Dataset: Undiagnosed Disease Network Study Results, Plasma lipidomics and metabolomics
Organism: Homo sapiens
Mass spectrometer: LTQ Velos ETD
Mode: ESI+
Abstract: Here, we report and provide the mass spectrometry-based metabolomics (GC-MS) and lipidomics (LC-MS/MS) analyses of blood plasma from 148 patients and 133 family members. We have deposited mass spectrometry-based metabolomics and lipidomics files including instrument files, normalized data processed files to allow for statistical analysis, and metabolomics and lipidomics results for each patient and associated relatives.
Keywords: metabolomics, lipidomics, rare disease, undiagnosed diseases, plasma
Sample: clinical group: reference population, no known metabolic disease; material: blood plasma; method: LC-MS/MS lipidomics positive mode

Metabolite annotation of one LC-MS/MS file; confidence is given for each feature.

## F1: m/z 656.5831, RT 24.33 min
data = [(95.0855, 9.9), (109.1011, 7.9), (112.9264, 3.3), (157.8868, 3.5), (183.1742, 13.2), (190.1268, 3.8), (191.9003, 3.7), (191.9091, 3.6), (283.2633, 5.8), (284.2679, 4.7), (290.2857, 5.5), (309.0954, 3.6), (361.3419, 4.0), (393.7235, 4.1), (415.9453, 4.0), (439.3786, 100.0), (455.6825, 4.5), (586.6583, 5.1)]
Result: Level 3: TG 36:0 | C39H74O6 | [M+NH4]+. Only the total of carbons and double bonds is known.
Assigned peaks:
95.0855: C7H11+
109.1011: C8H13+
183.1742: C12H23O+
283.2633: C18H35O2+
290.2857: C20H36N+
439.3786: C27H51O4+

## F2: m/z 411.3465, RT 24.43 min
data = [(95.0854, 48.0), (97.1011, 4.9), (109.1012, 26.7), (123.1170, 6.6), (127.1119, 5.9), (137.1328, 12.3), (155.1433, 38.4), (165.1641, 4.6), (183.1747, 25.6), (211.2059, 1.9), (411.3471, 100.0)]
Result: Ion formula C25H47O4+; adduct and structure open.
Assigned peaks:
95.0854: C7H11+
97.1011: C7H13+
109.1012: C8H13+
123.1170: C9H15+
127.1119: C8H15O+
137.1328: C10H17+
155.1433: C10H19O+
165.1641: C12H21+
183.1747: C12H23O+
411.3471: C25H47O4+ (precursor)

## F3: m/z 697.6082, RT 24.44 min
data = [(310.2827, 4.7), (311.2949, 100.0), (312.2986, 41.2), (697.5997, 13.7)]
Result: Ion formula C41H81N2O6+; adduct and structure open. Another ion of the same compound would help confirm this.
Assigned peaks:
311.2949: C20H39O2+

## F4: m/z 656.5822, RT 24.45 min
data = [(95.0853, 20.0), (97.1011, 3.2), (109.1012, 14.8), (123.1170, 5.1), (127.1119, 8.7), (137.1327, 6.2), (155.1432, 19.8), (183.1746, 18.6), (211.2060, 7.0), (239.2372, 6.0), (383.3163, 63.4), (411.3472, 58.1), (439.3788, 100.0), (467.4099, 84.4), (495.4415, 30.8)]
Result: triacylglycerol; TG 36:0; C39H74O6; [M+NH4]+. Sum composition; the individual chains are not resolved.
Assigned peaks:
95.0853: C7H11+
109.1012: C8H13+
123.1170: C9H15+
127.1119: C8H15O+
137.1327: C10H17+
155.1432: C10H19O+
183.1746: C12H23O+
211.2060: C14H27O+
239.2372: C16H31O+
383.3163: C23H43O4+
411.3472: C25H47O4+
439.3788: C27H51O4+
467.4099: C29H55O4+
495.4415: C31H59O4+

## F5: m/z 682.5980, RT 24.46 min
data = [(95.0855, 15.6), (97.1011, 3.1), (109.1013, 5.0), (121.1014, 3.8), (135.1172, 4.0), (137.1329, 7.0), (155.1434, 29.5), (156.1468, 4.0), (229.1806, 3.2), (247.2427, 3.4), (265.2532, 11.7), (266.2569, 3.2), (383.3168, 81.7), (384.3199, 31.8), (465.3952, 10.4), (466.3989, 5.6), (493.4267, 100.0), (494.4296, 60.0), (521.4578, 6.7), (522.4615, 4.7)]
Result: triacylglycerol; TG 38:1; C41H76O6; [M+NH4]+. Sum composition; the individual chains are not resolved.
Assigned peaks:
95.0855: C7H11+
109.1013: C8H13+
137.1329: C10H17+
155.1434: C10H19O+
265.2532: C18H33O+
383.3168: C23H43O4+
465.3952: C29H53O4+
493.4267: C31H57O4+
521.4578: C33H61O4+

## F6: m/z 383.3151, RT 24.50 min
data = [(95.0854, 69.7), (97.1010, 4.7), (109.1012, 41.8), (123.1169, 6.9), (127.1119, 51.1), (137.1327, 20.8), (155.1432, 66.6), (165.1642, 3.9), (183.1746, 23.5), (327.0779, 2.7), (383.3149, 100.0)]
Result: Ion formula C23H43O4+; adduct and structure open. May be an in-source fragment of F4.
Assigned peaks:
95.0854: C7H11+
97.1010: C7H13+
109.1012: C8H13+
123.1169: C9H15+
127.1119: C8H15O+
137.1327: C10H17+
155.1432: C10H19O+
165.1642: C12H21+
183.1746: C12H23O+
383.3149: C23H43O4+ (precursor)

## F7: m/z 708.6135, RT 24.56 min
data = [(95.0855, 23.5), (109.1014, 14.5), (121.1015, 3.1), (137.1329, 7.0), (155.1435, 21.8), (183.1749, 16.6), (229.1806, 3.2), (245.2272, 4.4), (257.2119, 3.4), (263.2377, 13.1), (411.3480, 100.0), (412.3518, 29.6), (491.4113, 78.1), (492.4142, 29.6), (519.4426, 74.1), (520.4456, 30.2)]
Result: Level 3: TG 40:2 | C43H78O6 | [M+NH4]+. Only the total of carbons and double bonds is known.
Assigned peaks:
95.0855: C7H11+
109.1014: C8H13+
137.1329: C10H17+
155.1435: C10H19O+
183.1749: C12H23O+
245.2272: C18H29+
263.2377: C18H31O+
411.3480: C25H47O4+
491.4113: C31H55O4+
519.4426: C33H59O4+

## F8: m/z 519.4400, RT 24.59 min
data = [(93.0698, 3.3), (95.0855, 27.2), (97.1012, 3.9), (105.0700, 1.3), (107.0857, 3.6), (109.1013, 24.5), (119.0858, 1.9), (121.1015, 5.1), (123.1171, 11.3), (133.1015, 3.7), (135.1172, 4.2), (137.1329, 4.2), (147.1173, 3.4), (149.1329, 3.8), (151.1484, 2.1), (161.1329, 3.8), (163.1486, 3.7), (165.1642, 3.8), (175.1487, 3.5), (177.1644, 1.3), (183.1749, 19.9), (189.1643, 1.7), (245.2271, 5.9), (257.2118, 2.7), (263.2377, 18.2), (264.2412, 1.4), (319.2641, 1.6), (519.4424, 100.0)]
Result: Ion formula C33H59O4+; adduct and structure open. May be an in-source fragment of F7.
Assigned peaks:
93.0698: C7H9+
95.0855: C7H11+
97.1012: C7H13+
105.0700: C8H9+
107.0857: C8H11+
109.1013: C8H13+
119.0858: C9H11+
121.1015: C9H13+
123.1171: C9H15+
133.1015: C10H13+
135.1172: C10H15+
137.1329: C10H17+
147.1173: C11H15+
149.1329: C11H17+
151.1484: C11H19+
161.1329: C12H17+
163.1486: C12H19+
165.1642: C12H21+
175.1487: C13H19+
177.1644: C13H21+
183.1749: C12H23O+
189.1643: C14H21+
245.2271: C18H29+
257.2118: C15H29O3+
263.2377: C18H31O+
319.2641: C21H35O2+
519.4424: C33H59O4+ (precursor)

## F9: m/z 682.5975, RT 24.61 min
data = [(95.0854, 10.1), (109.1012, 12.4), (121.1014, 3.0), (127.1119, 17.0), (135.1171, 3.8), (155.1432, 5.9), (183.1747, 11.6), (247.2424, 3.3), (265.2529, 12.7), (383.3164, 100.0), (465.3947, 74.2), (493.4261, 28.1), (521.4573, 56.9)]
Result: triacylglycerol; TG 38:1; C41H76O6; [M+NH4]+.
Assigned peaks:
95.0854: C7H11+
109.1012: C8H13+
127.1119: C8H15O+
155.1432: C10H19O+
183.1747: C12H23O+
265.2529: C18H33O+
383.3164: C23H43O4+
465.3947: C29H53O4+
493.4261: C31H57O4+
521.4573: C33H61O4+

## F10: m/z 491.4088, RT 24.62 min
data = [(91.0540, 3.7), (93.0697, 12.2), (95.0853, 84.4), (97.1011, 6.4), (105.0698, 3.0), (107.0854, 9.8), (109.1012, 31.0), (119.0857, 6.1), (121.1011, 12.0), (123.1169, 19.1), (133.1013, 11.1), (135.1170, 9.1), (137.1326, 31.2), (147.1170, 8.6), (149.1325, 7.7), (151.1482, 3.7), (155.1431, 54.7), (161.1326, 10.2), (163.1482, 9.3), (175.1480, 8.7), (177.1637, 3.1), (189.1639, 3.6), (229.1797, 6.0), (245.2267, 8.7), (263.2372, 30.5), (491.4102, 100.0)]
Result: Ion formula C31H55O4+; adduct and structure open. Likely class: Glycerolipids.
Assigned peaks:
91.0540: C7H7+
93.0697: C7H9+
95.0853: C7H11+
97.1011: C7H13+
107.0854: C8H11+
109.1012: C8H13+
119.0857: C9H11+
121.1011: C9H13+
123.1169: C9H15+
133.1013: C10H13+
135.1170: C10H15+
137.1326: C10H17+
147.1170: C11H15+
149.1325: C11H17+
151.1482: C11H19+
155.1431: C10H19O+
161.1326: C12H17+
163.1482: C12H19+
175.1480: C13H19+
189.1639: C14H21+
229.1797: C13H25O3+
245.2267: C18H29+
263.2372: C18H31O+
491.4102: C31H55O4+ (precursor)

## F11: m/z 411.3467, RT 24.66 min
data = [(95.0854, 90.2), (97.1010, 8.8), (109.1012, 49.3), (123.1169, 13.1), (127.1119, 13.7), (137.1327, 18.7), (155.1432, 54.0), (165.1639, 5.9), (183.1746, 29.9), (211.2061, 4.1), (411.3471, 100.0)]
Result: Ion formula C25H47O4+; adduct and structure open.
Assigned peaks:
95.0854: C7H11+
97.1010: C7H13+
109.1012: C8H13+
123.1169: C9H15+
127.1119: C8H15O+
137.1327: C10H17+
155.1432: C10H19O+
165.1639: C12H21+
183.1746: C12H23O+
211.2061: C14H27O+
411.3471: C25H47O4+ (precursor)

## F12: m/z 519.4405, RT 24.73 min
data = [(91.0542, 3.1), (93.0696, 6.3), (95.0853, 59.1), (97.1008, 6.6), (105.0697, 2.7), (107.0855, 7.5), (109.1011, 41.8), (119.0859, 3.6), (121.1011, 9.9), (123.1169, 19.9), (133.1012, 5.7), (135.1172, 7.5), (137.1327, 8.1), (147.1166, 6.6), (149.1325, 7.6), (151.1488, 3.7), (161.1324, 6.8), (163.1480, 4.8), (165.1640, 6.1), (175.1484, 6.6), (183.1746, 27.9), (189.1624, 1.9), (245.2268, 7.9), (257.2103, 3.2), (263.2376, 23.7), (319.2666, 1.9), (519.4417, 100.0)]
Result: Ion formula C33H59O4+; adduct and structure open.
Assigned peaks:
91.0542: C7H7+
93.0696: C7H9+
95.0853: C7H11+
97.1008: C7H13+
105.0697: C8H9+
107.0855: C8H11+
109.1011: C8H13+
119.0859: C9H11+
121.1011: C9H13+
123.1169: C9H15+
133.1012: C10H13+
135.1172: C10H15+
137.1327: C10H17+
147.1166: C11H15+
149.1325: C11H17+
151.1488: C11H19+
161.1324: C12H17+
163.1480: C12H19+
165.1640: C12H21+
175.1484: C13H19+
183.1746: C12H23O+
245.2268: C18H29+
257.2103: C15H29O3+
263.2376: C18H31O+
519.4417: C33H59O4+ (precursor)

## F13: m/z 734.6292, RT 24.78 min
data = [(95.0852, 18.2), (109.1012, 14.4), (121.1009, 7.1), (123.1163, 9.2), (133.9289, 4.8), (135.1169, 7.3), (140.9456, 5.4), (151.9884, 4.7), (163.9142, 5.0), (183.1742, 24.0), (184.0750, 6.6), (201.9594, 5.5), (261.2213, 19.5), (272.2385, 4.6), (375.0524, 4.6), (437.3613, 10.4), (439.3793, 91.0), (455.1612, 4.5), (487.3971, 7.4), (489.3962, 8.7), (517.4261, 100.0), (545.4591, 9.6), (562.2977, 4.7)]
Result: Level 3: TG 42:3 | C45H80O6 | [M+NH4]+.
Assigned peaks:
95.0852: C7H11+
109.1012: C8H13+
121.1009: C9H13+
123.1163: C9H15+
135.1169: C10H15+
183.1742: C12H23O+
261.2213: C18H29O+
272.2385: C19H30N+
437.3613: C27H49O4+
439.3793: C27H51O4+
489.3962: C31H53O4+
517.4261: C33H57O4+
545.4591: C35H61O4+

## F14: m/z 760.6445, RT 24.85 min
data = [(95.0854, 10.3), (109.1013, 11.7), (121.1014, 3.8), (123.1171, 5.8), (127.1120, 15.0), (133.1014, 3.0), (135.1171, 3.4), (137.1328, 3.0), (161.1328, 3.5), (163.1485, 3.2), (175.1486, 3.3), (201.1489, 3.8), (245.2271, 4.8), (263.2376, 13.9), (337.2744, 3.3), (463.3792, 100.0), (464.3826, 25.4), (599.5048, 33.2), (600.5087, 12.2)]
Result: triacylglycerol; TG 44:4; C47H82O6; [M+NH4]+. Sum composition; the individual chains are not resolved.
Assigned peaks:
95.0854: C7H11+
109.1013: C8H13+
123.1171: C9H15+
127.1120: C8H15O+
245.2271: C18H29+
263.2376: C18H31O+
463.3792: C29H51O4+
599.5048: C39H67O4+

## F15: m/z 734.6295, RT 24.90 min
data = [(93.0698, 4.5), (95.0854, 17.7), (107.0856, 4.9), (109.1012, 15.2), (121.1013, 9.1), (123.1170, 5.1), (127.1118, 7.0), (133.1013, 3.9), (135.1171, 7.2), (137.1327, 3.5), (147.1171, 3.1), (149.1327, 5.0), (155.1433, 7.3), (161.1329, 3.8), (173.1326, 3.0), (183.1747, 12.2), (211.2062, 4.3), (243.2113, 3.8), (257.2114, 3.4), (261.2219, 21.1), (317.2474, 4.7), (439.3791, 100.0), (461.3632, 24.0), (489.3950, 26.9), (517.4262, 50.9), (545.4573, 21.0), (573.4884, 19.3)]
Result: Lipid: TG 42:3 (C45H80O6, [M+NH4]+).
Assigned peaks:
93.0698: C7H9+
95.0854: C7H11+
107.0856: C8H11+
109.1012: C8H13+
121.1013: C9H13+
123.1170: C9H15+
127.1118: C8H15O+
135.1171: C10H15+
149.1327: C11H17+
155.1433: C10H19O+
183.1747: C12H23O+
211.2062: C14H27O+
261.2219: C18H29O+
317.2474: C21H33O2+
439.3791: C27H51O4+
461.3632: C29H49O4+
489.3950: C31H53O4+
517.4262: C33H57O4+
545.4573: C35H61O4+
573.4884: C37H65O4+

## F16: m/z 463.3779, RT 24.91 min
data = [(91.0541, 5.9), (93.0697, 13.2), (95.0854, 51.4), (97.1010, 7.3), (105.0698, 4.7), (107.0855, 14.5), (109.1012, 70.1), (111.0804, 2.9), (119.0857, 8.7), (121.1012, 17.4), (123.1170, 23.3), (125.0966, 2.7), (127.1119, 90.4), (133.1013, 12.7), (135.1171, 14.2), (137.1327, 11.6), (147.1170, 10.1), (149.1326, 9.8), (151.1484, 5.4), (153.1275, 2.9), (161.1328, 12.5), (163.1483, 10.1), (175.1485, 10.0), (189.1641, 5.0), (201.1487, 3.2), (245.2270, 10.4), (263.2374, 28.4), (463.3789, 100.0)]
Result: Ion formula C29H51O4+; adduct and structure open. Co-elutes with F14, which gives this ion as a fragment: possibly formed in the source.
Assigned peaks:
91.0541: C7H7+
93.0697: C7H9+
95.0854: C7H11+
97.1010: C7H13+
105.0698: C8H9+
107.0855: C8H11+
109.1012: C8H13+
119.0857: C9H11+
121.1012: C9H13+
123.1170: C9H15+
127.1119: C8H15O+
133.1013: C10H13+
135.1171: C10H15+
137.1327: C10H17+
147.1170: C11H15+
149.1326: C11H17+
151.1484: C11H19+
161.1328: C12H17+
163.1483: C12H19+
175.1485: C13H19+
189.1641: C14H21+
245.2270: C18H29+
263.2374: C18H31O+
463.3789: C29H51O4+ (precursor)

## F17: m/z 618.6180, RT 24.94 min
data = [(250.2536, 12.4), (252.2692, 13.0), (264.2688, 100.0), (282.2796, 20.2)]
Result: Cer 18:1;O2/23:0, C41H81NO3, [M+H-H2O]+; ceramide by its class-specific fragments.
Assigned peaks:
250.2536: C17H32N+
252.2692: C17H34N+
264.2688: C18H34N+
282.2796: C18H36NO+

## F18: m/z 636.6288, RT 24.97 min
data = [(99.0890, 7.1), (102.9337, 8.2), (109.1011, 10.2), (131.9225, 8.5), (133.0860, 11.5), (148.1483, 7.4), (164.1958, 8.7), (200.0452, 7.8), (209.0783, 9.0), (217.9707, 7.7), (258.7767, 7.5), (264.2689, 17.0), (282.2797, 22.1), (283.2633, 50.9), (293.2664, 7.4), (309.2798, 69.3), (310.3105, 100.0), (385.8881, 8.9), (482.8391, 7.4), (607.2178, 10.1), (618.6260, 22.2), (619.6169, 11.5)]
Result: C41H82NO3+; most likely C41H81NO3 as [M+H]+. No structure assigned.
Assigned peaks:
109.1011: C8H13+
264.2689: C18H34N+
282.2797: C18H36NO+
283.2633: C18H35O2+
309.2798: C20H37O2+
310.3105: C20H40NO+

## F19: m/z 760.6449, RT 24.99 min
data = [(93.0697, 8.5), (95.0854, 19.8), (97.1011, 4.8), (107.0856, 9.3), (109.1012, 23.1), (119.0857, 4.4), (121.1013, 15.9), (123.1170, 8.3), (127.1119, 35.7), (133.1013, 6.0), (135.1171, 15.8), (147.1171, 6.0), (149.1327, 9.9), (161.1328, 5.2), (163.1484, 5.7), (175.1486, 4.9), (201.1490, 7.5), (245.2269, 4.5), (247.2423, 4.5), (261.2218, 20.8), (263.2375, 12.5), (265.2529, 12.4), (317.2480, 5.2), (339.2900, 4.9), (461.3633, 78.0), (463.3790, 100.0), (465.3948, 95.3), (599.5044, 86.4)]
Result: triacylglycerol; TG 44:4; C47H82O6; [M+NH4]+.
Assigned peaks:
93.0697: C7H9+
95.0854: C7H11+
97.1011: C7H13+
107.0856: C8H11+
109.1012: C8H13+
119.0857: C9H11+
121.1013: C9H13+
123.1170: C9H15+
127.1119: C8H15O+
133.1013: C10H13+
135.1171: C10H15+
147.1171: C11H15+
149.1327: C11H17+
161.1328: C12H17+
163.1484: C12H19+
175.1486: C13H19+
201.1490: C11H21O3+
245.2269: C18H29+
247.2423: C18H31+
261.2218: C18H29O+
263.2375: C18H31O+
265.2529: C18H33O+
317.2480: C21H33O2+
339.2900: C21H39O3+
461.3633: C29H49O4+
463.3790: C29H51O4+
465.3948: C29H53O4+
599.5044: C39H67O4+

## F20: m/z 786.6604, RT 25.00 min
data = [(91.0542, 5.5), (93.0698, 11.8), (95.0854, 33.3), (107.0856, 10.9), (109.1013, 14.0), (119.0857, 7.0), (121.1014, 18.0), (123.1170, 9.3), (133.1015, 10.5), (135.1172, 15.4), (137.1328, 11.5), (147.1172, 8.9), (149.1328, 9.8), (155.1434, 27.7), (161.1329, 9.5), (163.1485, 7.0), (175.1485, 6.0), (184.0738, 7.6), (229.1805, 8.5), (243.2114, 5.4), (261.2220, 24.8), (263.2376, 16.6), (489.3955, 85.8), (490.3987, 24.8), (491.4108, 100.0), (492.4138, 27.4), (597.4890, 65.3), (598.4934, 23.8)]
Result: triacylglycerol; TG 46:5; C49H84O6; [M+NH4]+.
Assigned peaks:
91.0542: C7H7+
93.0698: C7H9+
95.0854: C7H11+
107.0856: C8H11+
109.1013: C8H13+
119.0857: C9H11+
121.1014: C9H13+
123.1170: C9H15+
133.1015: C10H13+
135.1172: C10H15+
137.1328: C10H17+
147.1172: C11H15+
149.1328: C11H17+
155.1434: C10H19O+
161.1329: C12H17+
163.1485: C12H19+
175.1485: C13H19+
229.1805: C13H25O3+
243.2114: C18H27+
261.2220: C18H29O+
263.2376: C18H31O+
489.3955: C31H53O4+
491.4108: C31H55O4+
597.4890: C39H65O4+
